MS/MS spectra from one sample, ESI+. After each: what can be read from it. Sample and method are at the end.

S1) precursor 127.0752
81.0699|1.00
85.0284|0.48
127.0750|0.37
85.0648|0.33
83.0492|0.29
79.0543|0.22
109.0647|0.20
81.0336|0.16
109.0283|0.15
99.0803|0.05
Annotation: Ion formula C7H11O2+; adduct and structure open. It comes off at 1.3 min.
Annotated peaks: 79.0543 C6H7+ loss of CH4O2; 81.0336 C5H5O+ loss of C2H6O; 81.0699 C6H9+ loss of CH2O2; 83.0492 C5H7O+ loss of C2H4O; 85.0284 C4H5O2+ loss of C3H6; 85.0648 C5H9O+ loss of C2H2O; 99.0803 C6H11O+ loss of CO; 109.0647 C7H9O+ loss of H2O; 127.0750 C7H11O2+ precursor

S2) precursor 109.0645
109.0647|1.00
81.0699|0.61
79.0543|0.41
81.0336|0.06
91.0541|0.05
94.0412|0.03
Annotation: Ion formula C7H9O+; adduct and structure open. It comes off at 1.3 min.
Annotated peaks: 79.0543 C6H7+ loss of CH2O; 81.0336 C5H5O+ loss of C2H4; 81.0699 C6H9+ loss of CO; 91.0541 C7H7+ loss of H2O; 109.0647 C7H9O+ precursor

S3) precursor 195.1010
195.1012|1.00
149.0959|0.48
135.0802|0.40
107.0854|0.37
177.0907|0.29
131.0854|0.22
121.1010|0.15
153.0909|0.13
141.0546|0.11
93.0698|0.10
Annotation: Ion formula C11H15O3+; adduct and structure open. It comes off at 1.3 min.
Annotated peaks: 93.0698 C7H9+ loss of C4H6O3; 107.0854 C8H11+ loss of C3H4O3; 131.0854 C10H11+ loss of CH2O2 + H2O; 141.0546 C7H9O3+ loss of C4H6; 153.0909 C9H13O2+ loss of C2H2O; 177.0907 C11H13O2+ loss of H2O; 195.1012 C11H15O3+ precursor

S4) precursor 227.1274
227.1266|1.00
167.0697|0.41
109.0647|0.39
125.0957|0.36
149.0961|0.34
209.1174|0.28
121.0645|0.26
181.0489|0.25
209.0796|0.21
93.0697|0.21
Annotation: Ion C12H19O4+, likely [M+H]+ of C12H18O4; structure open. It comes off at 1.4 min.
Annotated peaks: 93.0697 C7H9+ loss of C5H10O4; 109.0647 C7H9O+ loss of C5H10O3; 121.0645 C8H9O+ loss of C4H10O3; 167.0697 C9H11O3+ loss of C3H8O; 209.1174 C12H17O3+ loss of H2O; 227.1266 C12H19O4+ precursor
Chance of each structure for C12H18O4 [M+H]+: 12-hydroxyjasmonic acid, O=C(O)CC1CCC(=O)C1CC=CCCO, p=0.05; CC1(O)CC2C3COC(O3)C3(C)OC1CC23, p=0.04; [(2E,6E)-8-acetyloxyocta-2,6-dienyl] acetate, CC(=O)OCC=CCCC=CCOC(C)=O, p=0.03; none of these, p=0.88

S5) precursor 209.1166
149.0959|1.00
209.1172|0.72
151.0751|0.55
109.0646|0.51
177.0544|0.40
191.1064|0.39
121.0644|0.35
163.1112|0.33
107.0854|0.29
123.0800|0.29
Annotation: Ion formula C12H17O3+; adduct and structure open. It comes off at 1.4 min.
Annotated peaks: 107.0854 C8H11+ loss of C4H6O3; 109.0646 C7H9O+ loss of C5H8O2; 121.0644 C8H9O+ loss of C4H8O2; 151.0751 C9H11O2+ loss of C3H6O; 163.1112 C11H15O+ loss of CH2O2; 191.1064 C12H15O2+ loss of H2O; 209.1172 C12H17O3+ precursor

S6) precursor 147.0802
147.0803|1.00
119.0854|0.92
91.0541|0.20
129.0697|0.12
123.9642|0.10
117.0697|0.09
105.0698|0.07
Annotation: Ion formula C10H11O+; adduct and structure open. It comes off at 1.4 min.
Annotated peaks: 91.0541 C7H7+ loss of C3H4O; 105.0698 C8H9+ loss of C2H2O; 117.0697 C9H9+ loss of CH2O; 119.0854 C9H11+ loss of CO; 129.0697 C10H9+ loss of H2O; 147.0803 C10H11O+ precursor

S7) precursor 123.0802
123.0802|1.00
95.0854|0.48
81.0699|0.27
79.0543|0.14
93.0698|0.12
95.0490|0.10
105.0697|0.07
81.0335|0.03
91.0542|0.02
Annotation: Ion formula C8H11O+; adduct and structure open. It comes off at 1.5 min.
Annotated peaks: 79.0543 C6H7+ loss of C2H4O; 81.0335 C5H5O+ loss of C3H6; 81.0699 C6H9+ loss of C2H2O; 91.0542 C7H7+ loss of CH4O; 93.0698 C7H9+ loss of CH2O; 95.0490 C6H7O+ loss of C2H4; 95.0854 C7H11+ loss of CO; 105.0697 C8H9+ loss of H2O

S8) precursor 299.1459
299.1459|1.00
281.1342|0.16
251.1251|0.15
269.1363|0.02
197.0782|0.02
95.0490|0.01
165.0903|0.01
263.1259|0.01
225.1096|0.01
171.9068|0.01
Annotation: Ion C13H24NaO6+, likely [M+Na]+ of C13H24O6; structure open. It comes off at 1.5 min.
Annotated peaks: 95.0490 C6H7O+; 165.0903 C10H13O2+ loss of C3H11NaO4; 197.0782 C8H14NaO4+ loss of C5H10O2; 225.1096 C10H18NaO4+ loss of C3H6O2; 251.1251 C12H20NaO4+ loss of CH4O2; 269.1363 C12H22NaO5+ loss of CH2O; 281.1342 C13H22NaO5+ loss of H2O; 299.1459 C13H24NaO6+ precursor

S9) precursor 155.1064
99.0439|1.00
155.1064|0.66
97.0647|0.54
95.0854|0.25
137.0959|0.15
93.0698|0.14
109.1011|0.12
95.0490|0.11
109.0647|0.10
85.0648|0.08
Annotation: Ion formula C9H15O2+; adduct and structure open. It comes off at 1.5 min.
Annotated peaks: 85.0648 C5H9O+ loss of C4H6O; 93.0698 C7H9+ loss of C2H6O2; 95.0490 C6H7O+ loss of C3H8O; 95.0854 C7H11+ loss of C2H4O2; 97.0647 C6H9O+ loss of C3H6O; 99.0439 C5H7O2+ loss of C4H8; 109.0647 C7H9O+ loss of C2H6O; 109.1011 C8H13+ loss of CH2O2; 137.0959 C9H13O+ loss of H2O; 155.1064 C9H15O2+ precursor

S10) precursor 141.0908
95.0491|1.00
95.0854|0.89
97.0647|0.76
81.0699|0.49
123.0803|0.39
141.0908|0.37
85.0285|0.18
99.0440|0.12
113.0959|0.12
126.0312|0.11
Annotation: Ion formula C8H13O2+; adduct and structure open. It comes off at 1.5 min.
Annotated peaks: 81.0699 C6H9+ loss of C2H4O2; 85.0285 C4H5O2+ loss of C4H8; 95.0491 C6H7O+ loss of C2H6O; 95.0854 C7H11+ loss of CH2O2; 97.0647 C6H9O+ loss of C2H4O; 99.0440 C5H7O2+ loss of C3H6; 113.0959 C7H13O+ loss of CO; 141.0908 C8H13O2+ precursor
Chance of each structure: 3-(oxan-2-yl)propanoic acid, O=C(O)CCC1CCCCO1 as [M+H-H2O]+, p=0.11; Dimedone, CC1(C)CC(=O)CC(=O)C1 as [M+H]+, p=0.10; 5-(1-hydroxy-2-methylpropyl)oxolan-2-one, CC(C)C(O)C1CCC(=O)O1 as [M+H-H2O]+, p=0.06; none of these, p=0.73

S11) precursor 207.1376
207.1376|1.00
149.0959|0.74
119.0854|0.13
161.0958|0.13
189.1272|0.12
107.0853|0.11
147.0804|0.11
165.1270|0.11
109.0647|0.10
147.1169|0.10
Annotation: Ion formula C13H19O2+; adduct and structure open. It comes off at 1.6 min.
Annotated peaks: 107.0853 C8H11+ loss of C5H8O2; 109.0647 C7H9O+ loss of C6H10O; 119.0854 C9H11+ loss of C4H8O2; 147.0804 C10H11O+ loss of C3H8O; 147.1169 C11H15+ loss of C2H4O2; 161.0958 C11H13O+ loss of C2H6O; 165.1270 C11H17O+ loss of C2H2O; 189.1272 C13H17O+ loss of H2O; 207.1376 C13H19O2+ precursor

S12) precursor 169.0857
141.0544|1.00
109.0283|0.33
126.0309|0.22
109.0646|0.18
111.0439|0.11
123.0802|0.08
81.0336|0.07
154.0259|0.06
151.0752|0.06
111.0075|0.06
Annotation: Ion formula C9H13O3+; adduct and structure open. It comes off at 1.6 min.
Annotated peaks: 81.0336 C5H5O+ loss of C4H8O2; 109.0283 C6H5O2+ loss of C3H8O; 109.0646 C7H9O+ loss of C2H4O2; 111.0075 C5H3O3+ loss of C4H10; 111.0439 C6H7O2+ loss of C3H6O; 126.0309 C6H6O3+•; 141.0544 C7H9O3+ loss of C2H4; 151.0752 C9H11O2+ loss of H2O

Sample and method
Acquired on: Q Exactive
Study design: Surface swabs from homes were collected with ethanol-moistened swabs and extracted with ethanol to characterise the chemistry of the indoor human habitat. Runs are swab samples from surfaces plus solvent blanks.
Run details: run type: blank
Project: Homechem LCMS data
Repository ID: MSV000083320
